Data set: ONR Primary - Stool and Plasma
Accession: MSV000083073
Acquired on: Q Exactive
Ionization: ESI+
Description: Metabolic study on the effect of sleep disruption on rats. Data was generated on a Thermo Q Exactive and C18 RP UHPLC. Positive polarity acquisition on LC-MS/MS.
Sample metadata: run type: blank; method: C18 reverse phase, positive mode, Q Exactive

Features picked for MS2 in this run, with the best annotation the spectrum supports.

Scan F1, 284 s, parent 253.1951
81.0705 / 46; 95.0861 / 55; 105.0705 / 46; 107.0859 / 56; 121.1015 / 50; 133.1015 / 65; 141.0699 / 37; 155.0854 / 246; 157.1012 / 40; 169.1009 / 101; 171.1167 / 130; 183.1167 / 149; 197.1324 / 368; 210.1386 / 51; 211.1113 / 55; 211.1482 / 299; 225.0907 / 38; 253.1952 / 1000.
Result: Composition C19H25+; not identified further.
Fragment ions: 81.0705 C6H9+; 95.0861 C7H11+; 105.0705 C8H9+; 107.0859 C8H11+; 121.1015 C9H13+; 133.1015 C10H13+; 141.0699 C11H9+; 155.0854 C12H11+ (C7H14 lost); 157.1012 C12H13+ (C7H12 lost); 169.1009 C13H13+ (C6H12 lost); 171.1167 C13H15+ (C6H10 lost); 183.1167 C14H15+ (C5H10 lost); 197.1324 C15H17+ (C4H8 lost); 211.1482 C16H19+ (C3H6 lost); 253.1952 C19H25+ precursor

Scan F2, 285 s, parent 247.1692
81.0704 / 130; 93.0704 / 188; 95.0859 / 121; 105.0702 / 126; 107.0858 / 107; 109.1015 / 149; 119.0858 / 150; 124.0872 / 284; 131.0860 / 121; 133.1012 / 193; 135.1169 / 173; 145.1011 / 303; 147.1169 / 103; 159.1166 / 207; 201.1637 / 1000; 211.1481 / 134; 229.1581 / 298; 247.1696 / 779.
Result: Composition C16H23O2+; not identified further.
Fragment ions: 81.0704 C6H9+; 93.0704 C7H9+; 95.0859 C7H11+; 105.0702 C8H9+; 107.0858 C8H11+; 109.1015 C8H13+; 119.0858 C9H11+; 131.0860 C10H11+; 133.1012 C10H13+; 135.1169 C10H15+; 145.1011 C11H13+; 147.1169 C11H15+; 159.1166 C12H15+ (C4H8O2 lost); 201.1637 C15H21+ (CH2O2 lost); 211.1481 C16H19+ (2 H2O lost); 247.1696 C16H23O2+ precursor

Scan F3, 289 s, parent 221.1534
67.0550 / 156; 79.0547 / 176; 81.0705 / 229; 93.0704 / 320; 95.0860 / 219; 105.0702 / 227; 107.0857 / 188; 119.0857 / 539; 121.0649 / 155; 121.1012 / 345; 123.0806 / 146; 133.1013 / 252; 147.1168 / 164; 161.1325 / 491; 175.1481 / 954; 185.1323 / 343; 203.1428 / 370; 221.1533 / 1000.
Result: Composition C14H21O2+; not identified further.
Fragment ions: 67.0550 C5H7+; 79.0547 C6H7+; 81.0705 C6H9+; 93.0704 C7H9+; 95.0860 C7H11+; 105.0702 C8H9+; 107.0857 C8H11+; 119.0857 C9H11+; 121.0649 C8H9O+; 121.1012 C9H13+; 123.0806 C8H11O+ (C6H10O lost); 133.1013 C10H13+ (C4H8O2 lost); 147.1168 C11H15+ (C3H6O2 lost); 161.1325 C12H17+ (C2H4O2 lost); 175.1481 C13H19+ (CH2O2 lost); 185.1323 C14H17+ (2 H2O lost); 203.1428 C14H19O+ (H2O lost); 221.1533 C14H21O2+ precursor

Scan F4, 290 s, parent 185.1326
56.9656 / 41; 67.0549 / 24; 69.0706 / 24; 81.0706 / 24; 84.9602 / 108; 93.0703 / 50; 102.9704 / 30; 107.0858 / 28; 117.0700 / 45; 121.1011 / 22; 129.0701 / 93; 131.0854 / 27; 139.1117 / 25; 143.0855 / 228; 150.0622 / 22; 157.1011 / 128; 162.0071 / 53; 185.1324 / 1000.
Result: Composition C14H17+; not identified further.
Fragment ions: 67.0549 C5H7+; 69.0706 C5H9+; 81.0706 C6H9+; 93.0703 C7H9+ (C7H8 lost); 107.0858 C8H11+ (C6H6 lost); 117.0700 C9H9+ (C5H8 lost); 121.1011 C9H13+ (C5H4 lost); 129.0701 C10H9+ (C4H8 lost); 131.0854 C10H11+ (C4H6 lost); 143.0855 C11H11+ (C3H6 lost); 157.1011 C12H13+ (C2H4 lost); 185.1324 C14H17+ precursor

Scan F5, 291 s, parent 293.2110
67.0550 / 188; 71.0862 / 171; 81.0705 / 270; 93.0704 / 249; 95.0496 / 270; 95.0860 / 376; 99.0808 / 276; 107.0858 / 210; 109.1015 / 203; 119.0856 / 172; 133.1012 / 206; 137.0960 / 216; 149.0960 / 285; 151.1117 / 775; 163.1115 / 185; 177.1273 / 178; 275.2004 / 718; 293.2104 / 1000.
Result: Composition C18H29O3+; not identified further.
Fragment ions: 67.0550 C5H7+; 71.0862 C5H11+; 81.0705 C6H9+; 93.0704 C7H9+; 95.0496 C6H7O+; 95.0860 C7H11+; 99.0808 C6H11O+; 107.0858 C8H11+; 109.1015 C8H13+; 119.0856 C9H11+; 133.1012 C10H13+; 137.0960 C9H13O+; 149.0960 C10H13O+; 151.1117 C10H15O+; 163.1115 C11H15O+; 177.1273 C12H17O+; 275.2004 C18H27O2+ (H2O lost); 293.2104 C18H29O3+ precursor

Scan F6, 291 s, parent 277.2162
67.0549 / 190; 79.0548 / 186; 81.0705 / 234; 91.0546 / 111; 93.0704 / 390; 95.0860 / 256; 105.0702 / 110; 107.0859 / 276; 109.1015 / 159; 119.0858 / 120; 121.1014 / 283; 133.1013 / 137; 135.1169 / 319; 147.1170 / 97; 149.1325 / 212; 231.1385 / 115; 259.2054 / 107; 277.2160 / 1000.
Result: Composition C18H29O2+; not identified further.
Fragment ions: 67.0549 C5H7+; 79.0548 C6H7+; 81.0705 C6H9+; 91.0546 C7H7+; 93.0704 C7H9+; 95.0860 C7H11+; 105.0702 C8H9+; 107.0859 C8H11+; 109.1015 C8H13+; 119.0858 C9H11+; 121.1014 C9H13+; 133.1013 C10H13+; 135.1169 C10H15+; 147.1170 C11H15+; 149.1325 C11H17+; 259.2054 C18H27O+ (H2O lost); 277.2160 C18H29O2+ precursor

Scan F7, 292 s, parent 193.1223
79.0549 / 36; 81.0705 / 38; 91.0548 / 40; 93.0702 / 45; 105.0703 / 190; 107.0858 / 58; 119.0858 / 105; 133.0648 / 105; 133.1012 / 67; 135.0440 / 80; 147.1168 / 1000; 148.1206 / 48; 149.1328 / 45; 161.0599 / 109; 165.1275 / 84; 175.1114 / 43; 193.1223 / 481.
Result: Composition C12H17O2+; not identified further.
Fragment ions: 91.0548 C7H7+; 93.0702 C7H9+; 105.0703 C8H9+ (C4H8O2 lost); 107.0858 C8H11+ (C4H6O2 lost); 119.0858 C9H11+ (C3H6O2 lost); 133.0648 C9H9O+ (C3H8O lost); 133.1012 C10H13+ (C2H4O2 lost); 135.0440 C8H7O2+ (C4H10 lost); 147.1168 C11H15+ (CH2O2 lost); 149.1328 C11H17+ (CO2 lost); 165.1275 C11H17O+ (CO lost); 175.1114 C12H15O+ (H2O lost); 193.1223 C12H17O2+ precursor

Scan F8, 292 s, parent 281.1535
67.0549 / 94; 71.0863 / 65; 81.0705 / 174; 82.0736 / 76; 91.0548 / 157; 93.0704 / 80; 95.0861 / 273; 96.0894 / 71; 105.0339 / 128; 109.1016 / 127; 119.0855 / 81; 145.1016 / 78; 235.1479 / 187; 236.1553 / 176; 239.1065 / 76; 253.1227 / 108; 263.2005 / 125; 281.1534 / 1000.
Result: Composition C19H21O2+; not identified further.
Fragment ions: 67.0549 C5H7+; 71.0863 C5H11+; 81.0705 C6H9+; 91.0548 C7H7+; 93.0704 C7H9+; 95.0861 C7H11+; 105.0339 C7H5O+; 109.1016 C8H13+; 119.0855 C9H11+; 145.1016 C11H13+; 235.1479 C18H19+ (CH2O2 lost); 239.1065 C16H15O2+ (C3H6 lost); 253.1227 C17H17O2+ (C2H4 lost); 281.1534 C19H21O2+ precursor

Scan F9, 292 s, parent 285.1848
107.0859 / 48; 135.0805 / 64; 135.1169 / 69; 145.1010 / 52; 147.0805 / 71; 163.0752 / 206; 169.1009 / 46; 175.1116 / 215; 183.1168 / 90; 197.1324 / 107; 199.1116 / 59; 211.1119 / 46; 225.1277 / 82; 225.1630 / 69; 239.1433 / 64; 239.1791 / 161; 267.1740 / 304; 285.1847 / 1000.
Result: Composition C19H25O2+; not identified further.
Fragment ions: 107.0859 C8H11+; 135.0805 C9H11O+; 135.1169 C10H15+; 145.1010 C11H13+; 147.0805 C10H11O+; 163.0752 C10H11O2+; 169.1009 C13H13+; 175.1116 C12H15O+; 183.1168 C14H15+; 197.1324 C15H17+ (C4H8O2 lost); 199.1116 C14H15O+ (C5H10O lost); 211.1119 C15H15O+ (C4H10O lost); 225.1277 C16H17O+ (C3H8O lost); 239.1433 C17H19O+ (C2H6O lost); 239.1791 C18H23+ (CH2O2 lost); 267.1740 C19H23O+ (H2O lost); 285.1847 C19H25O2+ precursor

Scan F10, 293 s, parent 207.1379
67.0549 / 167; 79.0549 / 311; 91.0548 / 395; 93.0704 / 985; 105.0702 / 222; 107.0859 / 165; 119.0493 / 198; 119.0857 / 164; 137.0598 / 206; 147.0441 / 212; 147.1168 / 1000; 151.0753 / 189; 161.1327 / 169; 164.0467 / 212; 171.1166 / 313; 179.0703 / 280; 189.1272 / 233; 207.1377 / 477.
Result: Composition C13H19O2+; not identified further.
Fragment ions: 67.0549 C5H7+; 79.0549 C6H7+; 91.0548 C7H7+; 93.0704 C7H9+; 105.0702 C8H9+; 107.0859 C8H11+; 119.0493 C8H7O+ (C5H12O lost); 119.0857 C9H11+ (C4H8O2 lost); 137.0598 C8H9O2+ (C5H10 lost); 147.1168 C11H15+ (C2H4O2 lost); 151.0753 C9H11O2+ (C4H8 lost); 161.1327 C12H17+ (CH2O2 lost); 171.1166 C13H15+ (2 H2O lost); 189.1272 C13H17O+ (H2O lost); 207.1377 C13H19O2+ precursor

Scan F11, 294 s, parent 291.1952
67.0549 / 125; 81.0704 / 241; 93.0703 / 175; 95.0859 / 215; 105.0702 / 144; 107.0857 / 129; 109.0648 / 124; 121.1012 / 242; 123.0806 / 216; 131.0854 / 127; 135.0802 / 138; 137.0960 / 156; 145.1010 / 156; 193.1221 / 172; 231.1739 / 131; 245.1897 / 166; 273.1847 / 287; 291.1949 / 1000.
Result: Composition C18H27O3+; not identified further.
Fragment ions: 67.0549 C5H7+; 81.0704 C6H9+; 93.0703 C7H9+; 95.0859 C7H11+; 105.0702 C8H9+; 107.0857 C8H11+; 109.0648 C7H9O+; 121.1012 C9H13+; 123.0806 C8H11O+; 131.0854 C10H11+; 135.0802 C9H11O+; 137.0960 C9H13O+; 145.1010 C11H13+; 193.1221 C12H17O2+ (C6H10O lost); 231.1739 C16H23O+ (C2H4O2 lost); 245.1897 C17H25O+ (CH2O2 lost); 273.1847 C18H25O2+ (H2O lost); 291.1949 C18H27O3+ precursor

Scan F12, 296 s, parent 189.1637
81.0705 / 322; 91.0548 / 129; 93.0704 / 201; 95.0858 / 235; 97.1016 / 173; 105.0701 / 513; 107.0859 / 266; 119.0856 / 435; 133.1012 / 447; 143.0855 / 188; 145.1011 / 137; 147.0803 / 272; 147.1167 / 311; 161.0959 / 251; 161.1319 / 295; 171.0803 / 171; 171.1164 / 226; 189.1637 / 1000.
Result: Composition C14H21+; not identified further.
Fragment ions: 81.0705 C6H9+; 91.0548 C7H7+ (C7H14 lost); 93.0704 C7H9+ (C7H12 lost); 95.0858 C7H11+ (C7H10 lost); 97.1016 C7H13+ (C7H8 lost); 105.0701 C8H9+ (C6H12 lost); 107.0859 C8H11+ (C6H10 lost); 119.0856 C9H11+ (C5H10 lost); 133.1012 C10H13+ (C4H8 lost); 145.1011 C11H13+ (C3H8 lost); 147.1167 C11H15+ (C3H6 lost); 161.1319 C12H17+ (C2H4 lost); 189.1637 C14H21+ precursor

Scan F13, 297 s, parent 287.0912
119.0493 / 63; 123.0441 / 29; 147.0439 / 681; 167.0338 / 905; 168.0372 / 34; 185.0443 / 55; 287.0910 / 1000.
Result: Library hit: Sakuranetin; C16H14O5; [M+H]+; COc1cc(O)c2c(c1)OC(c1ccc(O)cc1)CC2=O. Belongs to Flavonoids.
Fragment ions: 119.0493 C8H7O+; 123.0441 C7H7O2+; 147.0439 C9H7O2+; 167.0338 C8H7O4+; 287.0910 C16H15O5+ precursor

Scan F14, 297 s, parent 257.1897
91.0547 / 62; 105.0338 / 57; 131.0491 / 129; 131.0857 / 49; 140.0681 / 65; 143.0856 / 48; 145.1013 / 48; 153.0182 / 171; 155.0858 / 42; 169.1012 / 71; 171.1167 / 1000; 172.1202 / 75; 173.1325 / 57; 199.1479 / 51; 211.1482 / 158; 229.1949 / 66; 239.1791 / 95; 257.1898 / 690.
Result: Composition C18H25O+; not identified further.
Fragment ions: 91.0547 C7H7+; 105.0338 C7H5O+; 131.0491 C9H7O+; 131.0857 C10H11+; 143.0856 C11H11+; 145.1013 C11H13+; 155.0858 C12H11+; 169.1012 C13H13+ (C5H12O lost); 171.1167 C13H15+ (C5H10O lost); 173.1325 C13H17+ (C5H8O lost); 199.1479 C15H19+ (C3H6O lost); 211.1482 C16H19+ (C2H6O lost); 229.1949 C17H25+ (CO lost); 239.1791 C18H23+ (H2O lost); 257.1898 C18H25O+ precursor

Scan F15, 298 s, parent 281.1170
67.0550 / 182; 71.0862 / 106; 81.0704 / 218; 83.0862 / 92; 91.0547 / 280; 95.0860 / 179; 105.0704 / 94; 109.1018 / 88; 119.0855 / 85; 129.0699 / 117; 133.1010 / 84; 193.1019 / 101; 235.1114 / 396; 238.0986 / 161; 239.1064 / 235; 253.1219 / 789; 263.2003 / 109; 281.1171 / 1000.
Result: Composition C18H17O3+; not identified further.
Fragment ions: 67.0550 C5H7+; 81.0704 C6H9+; 83.0862 C6H11+; 91.0547 C7H7+; 95.0860 C7H11+; 105.0704 C8H9+; 119.0855 C9H11+; 129.0699 C10H9+; 133.1010 C10H13+; 193.1019 C15H13+ (C3H4O3 lost); 235.1114 C17H15O+ (CH2O2 lost); 238.0986 C16H14O2+•; 239.1064 C16H15O2+ (C2H2O lost); 253.1219 C17H17O2+ (CO lost); 281.1171 C18H17O3+ precursor

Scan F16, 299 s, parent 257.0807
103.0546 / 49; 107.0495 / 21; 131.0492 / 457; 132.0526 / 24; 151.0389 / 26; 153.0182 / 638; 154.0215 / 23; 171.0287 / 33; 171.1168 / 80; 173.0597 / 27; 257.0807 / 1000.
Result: C15H12O4, seen as [M+H]+. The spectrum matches Pinocembrin, O=C1CC(c2ccccc2)Oc2cc(O)cc(O)c21 (MSI level 2). Belongs to Phenylpropanoids and polyketides / Flavonoids.
Fragment ions: 103.0546 C8H7+; 107.0495 C7H7O+; 131.0492 C9H7O+; 151.0389 C8H7O3+; 153.0182 C7H5O4+; 173.0597 C11H9O2+ (C4H4O2 lost); 257.0807 C15H13O4+ precursor

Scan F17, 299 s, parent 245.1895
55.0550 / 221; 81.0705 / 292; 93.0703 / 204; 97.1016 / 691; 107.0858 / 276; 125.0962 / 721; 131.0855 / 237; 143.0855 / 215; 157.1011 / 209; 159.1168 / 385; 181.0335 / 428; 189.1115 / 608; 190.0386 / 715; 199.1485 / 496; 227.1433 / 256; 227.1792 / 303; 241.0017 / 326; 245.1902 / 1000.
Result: Composition C17H25O+; not identified further.
Fragment ions: 55.0550 C4H7+; 81.0705 C6H9+; 93.0703 C7H9+; 97.1016 C7H13+; 107.0858 C8H11+; 125.0962 C8H13O+; 131.0855 C10H11+; 143.0855 C11H11+; 157.1011 C12H13+ (C5H12O lost); 159.1168 C12H15+ (C5H10O lost); 199.1485 C15H19+ (C2H6O lost); 227.1792 C17H23+ (H2O lost); 245.1902 C17H25O+ precursor

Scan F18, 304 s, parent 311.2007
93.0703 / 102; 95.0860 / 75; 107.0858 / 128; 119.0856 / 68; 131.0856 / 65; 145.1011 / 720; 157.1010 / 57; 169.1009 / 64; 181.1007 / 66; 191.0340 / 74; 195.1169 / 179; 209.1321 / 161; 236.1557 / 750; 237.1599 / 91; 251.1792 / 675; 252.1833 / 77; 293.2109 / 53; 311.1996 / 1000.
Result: Composition C21H27O2+; not identified further.
Possible structures (probability): 0.20 Methyl 7,15-dihydroxydehydroabietate, COC(=O)C1(C)CCCC2(C)c3ccc(C(C)(C)O)cc3C(O)CC12 as [M+H-2H2O]+; 0.17 COC(=O)C1(C)CCCC2(C)C1=CC(O)c1cc(C(C)C)ccc12 as [M+H-H2O]+; 0.63 none of these
Fragment ions: 93.0703 C7H9+; 95.0860 C7H11+; 107.0858 C8H11+; 119.0856 C9H11+; 131.0856 C10H11+; 145.1011 C11H13+; 157.1010 C12H13+; 169.1009 C13H13+; 181.1007 C14H13+; 195.1169 C15H15+; 209.1321 C16H17+; 236.1557 C18H20+•; 251.1792 C19H23+ (C2H4O2 lost); 311.1996 C21H27O2+ precursor

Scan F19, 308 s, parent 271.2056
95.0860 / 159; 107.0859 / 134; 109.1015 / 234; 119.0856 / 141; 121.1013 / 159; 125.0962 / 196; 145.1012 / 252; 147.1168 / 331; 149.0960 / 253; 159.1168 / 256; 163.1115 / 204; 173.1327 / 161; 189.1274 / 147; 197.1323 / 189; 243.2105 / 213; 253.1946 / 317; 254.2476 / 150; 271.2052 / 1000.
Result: Composition C19H27O+; not identified further.
Fragment ions: 95.0860 C7H11+; 107.0859 C8H11+; 109.1015 C8H13+; 119.0856 C9H11+; 121.1013 C9H13+; 125.0962 C8H13O+; 145.1012 C11H13+; 147.1168 C11H15+; 149.0960 C10H13O+; 159.1168 C12H15+; 163.1115 C11H15O+; 173.1327 C13H17+ (C6H10O lost); 189.1274 C13H17O+ (C6H10 lost); 197.1323 C15H17+ (C4H10O lost); 243.2105 C18H27+ (CO lost); 271.2052 C19H27O+ precursor

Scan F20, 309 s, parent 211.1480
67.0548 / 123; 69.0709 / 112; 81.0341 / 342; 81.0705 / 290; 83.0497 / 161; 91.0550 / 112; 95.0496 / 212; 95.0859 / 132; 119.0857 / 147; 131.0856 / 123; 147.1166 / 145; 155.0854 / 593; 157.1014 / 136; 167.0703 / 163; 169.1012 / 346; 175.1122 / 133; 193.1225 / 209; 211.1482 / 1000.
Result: Composition C16H19+; not identified further.
Fragment ions: 67.0548 C5H7+; 69.0709 C5H9+; 81.0705 C6H9+; 91.0550 C7H7+; 95.0859 C7H11+; 119.0857 C9H11+ (C7H8 lost); 131.0856 C10H11+ (C6H8 lost); 147.1166 C11H15+ (C5H4 lost); 155.0854 C12H11+ (C4H8 lost); 157.1014 C12H13+ (C4H6 lost); 169.1012 C13H13+ (C3H6 lost); 211.1482 C16H19+ precursor

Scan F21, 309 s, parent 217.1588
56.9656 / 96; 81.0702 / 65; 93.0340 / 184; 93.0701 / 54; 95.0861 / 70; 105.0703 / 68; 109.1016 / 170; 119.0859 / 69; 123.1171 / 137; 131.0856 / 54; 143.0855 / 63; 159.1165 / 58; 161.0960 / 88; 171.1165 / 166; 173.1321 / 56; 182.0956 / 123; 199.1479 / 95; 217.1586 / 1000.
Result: Composition C15H21O+; not identified further.
Fragment ions: 81.0702 C6H9+; 93.0340 C6H5O+; 93.0701 C7H9+; 95.0861 C7H11+; 105.0703 C8H9+; 109.1016 C8H13+; 119.0859 C9H11+ (C6H10O lost); 123.1171 C9H15+ (C6H6O lost); 131.0856 C10H11+ (C5H10O lost); 143.0855 C11H11+ (C4H10O lost); 159.1165 C12H15+ (C3H6O lost); 161.0960 C11H13O+ (C4H8 lost); 171.1165 C13H15+ (C2H6O lost); 173.1321 C13H17+ (C2H4O lost); 199.1479 C15H19+ (H2O lost); 217.1586 C15H21O+ precursor

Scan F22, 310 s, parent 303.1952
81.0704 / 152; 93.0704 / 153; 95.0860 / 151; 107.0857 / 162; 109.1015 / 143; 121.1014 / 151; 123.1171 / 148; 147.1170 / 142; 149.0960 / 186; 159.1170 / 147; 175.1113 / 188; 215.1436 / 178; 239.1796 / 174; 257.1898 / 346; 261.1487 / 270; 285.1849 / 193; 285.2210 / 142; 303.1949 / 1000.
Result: Composition C19H27O3+; not identified further.
Possible structures for C19H26O3 [M+H]+ (probability): 0.24 CC1(C(=O)O)CCCC2(C)C3=CCC4CC3(CCC12)CC4=O; 0.04 C=C1CC23CC1CC(=O)C2C1(C)CCCC(C)(C(=O)O)C1C3 (in silico); 0.72 none of these
Fragment ions: 81.0704 C6H9+; 93.0704 C7H9+; 95.0860 C7H11+; 107.0857 C8H11+; 109.1015 C8H13+; 121.1014 C9H13+; 123.1171 C9H15+; 147.1170 C11H15+; 149.0960 C10H13O+; 159.1170 C12H15+; 175.1113 C12H15O+; 215.1436 C15H19O+ (C4H8O2 lost); 239.1796 C18H23+ (CH2O2 + H2O lost); 257.1898 C18H25O+ (CH2O2 lost); 261.1487 C16H21O3+ (C3H6 lost); 285.1849 C19H25O2+ (H2O lost); 303.1949 C19H27O3+ precursor

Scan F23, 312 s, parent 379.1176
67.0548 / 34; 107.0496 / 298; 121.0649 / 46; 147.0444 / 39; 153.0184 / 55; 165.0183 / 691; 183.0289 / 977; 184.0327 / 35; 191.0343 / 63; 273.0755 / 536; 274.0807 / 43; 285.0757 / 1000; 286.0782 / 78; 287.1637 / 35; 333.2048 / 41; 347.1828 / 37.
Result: Composition C22H19O6+; not identified further. Likely class: Diarylheptanoids.
Fragment ions: 107.0496 C7H7O+; 121.0649 C8H9O+; 153.0184 C7H5O4+; 165.0183 C8H5O4+; 183.0289 C8H7O5+; 191.0343 C10H7O4+; 273.0755 C15H13O5+; 285.0757 C16H13O5+ (C6H6O lost)

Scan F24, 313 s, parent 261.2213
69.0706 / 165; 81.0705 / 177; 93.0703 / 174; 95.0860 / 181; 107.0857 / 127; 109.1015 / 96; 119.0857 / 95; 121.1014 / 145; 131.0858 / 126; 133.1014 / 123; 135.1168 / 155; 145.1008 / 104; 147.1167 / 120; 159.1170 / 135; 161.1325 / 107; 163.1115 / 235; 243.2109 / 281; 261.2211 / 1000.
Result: Composition C18H29O+; not identified further.
Fragment ions: 69.0706 C5H9+; 81.0705 C6H9+; 93.0703 C7H9+; 95.0860 C7H11+; 107.0857 C8H11+; 109.1015 C8H13+; 119.0857 C9H11+; 121.1014 C9H13+; 131.0858 C10H11+; 133.1014 C10H13+; 135.1168 C10H15+; 145.1008 C11H13+; 147.1167 C11H15+; 159.1170 C12H15+; 161.1325 C12H17+; 163.1115 C11H15O+ (C7H14 lost); 243.2109 C18H27+ (H2O lost); 261.2211 C18H29O+ precursor

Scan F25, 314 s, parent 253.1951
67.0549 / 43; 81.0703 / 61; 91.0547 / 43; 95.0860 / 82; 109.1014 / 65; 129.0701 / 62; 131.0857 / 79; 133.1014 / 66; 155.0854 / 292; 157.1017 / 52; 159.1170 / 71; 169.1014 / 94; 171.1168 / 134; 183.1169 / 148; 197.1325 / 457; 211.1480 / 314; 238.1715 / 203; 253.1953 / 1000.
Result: Composition C19H25+; not identified further.
Fragment ions: 67.0549 C5H7+; 81.0703 C6H9+; 91.0547 C7H7+; 95.0860 C7H11+; 109.1014 C8H13+; 129.0701 C10H9+; 131.0857 C10H11+; 133.1014 C10H13+; 155.0854 C12H11+ (C7H14 lost); 157.1017 C12H13+ (C7H12 lost); 159.1170 C12H15+ (C7H10 lost); 169.1014 C13H13+ (C6H12 lost); 171.1168 C13H15+ (C6H10 lost); 183.1169 C14H15+ (C5H10 lost); 197.1325 C15H17+ (C4H8 lost); 211.1480 C16H19+ (C3H6 lost); 238.1715 C18H22+•; 253.1953 C19H25+ precursor

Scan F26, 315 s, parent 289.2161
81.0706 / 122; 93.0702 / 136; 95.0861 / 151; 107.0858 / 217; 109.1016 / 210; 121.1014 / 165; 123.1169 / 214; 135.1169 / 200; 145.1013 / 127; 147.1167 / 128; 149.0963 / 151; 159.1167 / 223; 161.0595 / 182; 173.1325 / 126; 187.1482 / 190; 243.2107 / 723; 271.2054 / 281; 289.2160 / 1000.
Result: Composition C19H29O2+; not identified further.
Fragment ions: 81.0706 C6H9+; 93.0702 C7H9+; 95.0861 C7H11+; 107.0858 C8H11+; 109.1016 C8H13+; 121.1014 C9H13+; 123.1169 C9H15+; 135.1169 C10H15+; 145.1013 C11H13+; 147.1167 C11H15+; 149.0963 C10H13O+; 159.1167 C12H15+; 161.0595 C10H9O2+; 173.1325 C13H17+; 187.1482 C14H19+; 243.2107 C18H27+ (CH2O2 lost); 271.2054 C19H27O+ (H2O lost); 289.2160 C19H29O2+ precursor

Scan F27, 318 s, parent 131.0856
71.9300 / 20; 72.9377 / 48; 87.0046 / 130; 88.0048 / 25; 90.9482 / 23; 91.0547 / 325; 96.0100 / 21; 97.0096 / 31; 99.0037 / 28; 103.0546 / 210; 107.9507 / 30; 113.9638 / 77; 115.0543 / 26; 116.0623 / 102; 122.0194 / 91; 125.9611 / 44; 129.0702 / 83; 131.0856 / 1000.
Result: Composition C10H11+; not identified further.
Fragment ions: 91.0547 C7H7+ (C3H4 lost); 103.0546 C8H7+ (C2H4 lost); 115.0543 C9H7+ (CH4 lost); 116.0623 C9H8+•; 131.0856 C10H11+ precursor

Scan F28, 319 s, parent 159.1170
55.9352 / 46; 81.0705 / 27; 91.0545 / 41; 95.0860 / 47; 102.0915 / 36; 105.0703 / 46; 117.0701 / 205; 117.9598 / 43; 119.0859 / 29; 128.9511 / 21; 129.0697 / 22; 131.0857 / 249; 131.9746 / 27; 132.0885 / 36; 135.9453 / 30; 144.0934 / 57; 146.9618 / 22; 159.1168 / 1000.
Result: Composition C12H15+; not identified further.
Possible structures for C12H16O [M+H-H2O]+ (probability): 0.09 4,6-dimethyl-1,2,3,4-tetrahydronaphthalen-1-ol, Cc1ccc2c(c1)C(C)CCC2O; 0.09 1,6-dimethyl-3,4-dihydro-2H-naphthalen-1-ol, Cc1ccc2c(c1)CCCC2(C)O; 0.05 4,5-dimethyl-1,2,3,4-tetrahydronaphthalen-1-ol, Cc1cccc2c1C(C)CCC2O; 0.03 2,2,5-trimethyl-1,3-dihydroinden-1-ol, Cc1ccc2c(c1)CC(C)(C)C2O; 0.74 none of these
Fragment ions: 81.0705 C6H9+ (C6H6 lost); 91.0545 C7H7+ (C5H8 lost); 95.0860 C7H11+ (C5H4 lost); 105.0703 C8H9+ (C4H6 lost); 117.0701 C9H9+ (C3H6 lost); 119.0859 C9H11+ (C3H4 lost); 129.0697 C10H9+ (C2H6 lost); 131.0857 C10H11+ (C2H4 lost); 144.0934 C11H12+•; 159.1168 C12H15+ precursor

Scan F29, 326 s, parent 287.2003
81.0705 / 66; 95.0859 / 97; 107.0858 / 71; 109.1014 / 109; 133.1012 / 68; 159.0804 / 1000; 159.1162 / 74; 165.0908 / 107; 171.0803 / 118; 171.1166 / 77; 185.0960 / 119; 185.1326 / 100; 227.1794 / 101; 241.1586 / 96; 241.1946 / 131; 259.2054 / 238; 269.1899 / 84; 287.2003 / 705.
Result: Composition C19H27O2+; not identified further.
Fragment ions: 81.0705 C6H9+; 95.0859 C7H11+; 107.0858 C8H11+; 109.1014 C8H13+; 133.1012 C10H13+; 159.0804 C11H11O+; 165.0908 C10H13O2+; 171.0803 C12H11O+; 171.1166 C13H15+; 185.0960 C13H13O+; 185.1326 C14H17+; 227.1794 C17H23+ (C2H4O2 lost); 241.1586 C17H21O+ (C2H6O lost); 259.2054 C18H27O+ (CO lost); 269.1899 C19H25O+ (H2O lost); 287.2003 C19H27O2+ precursor
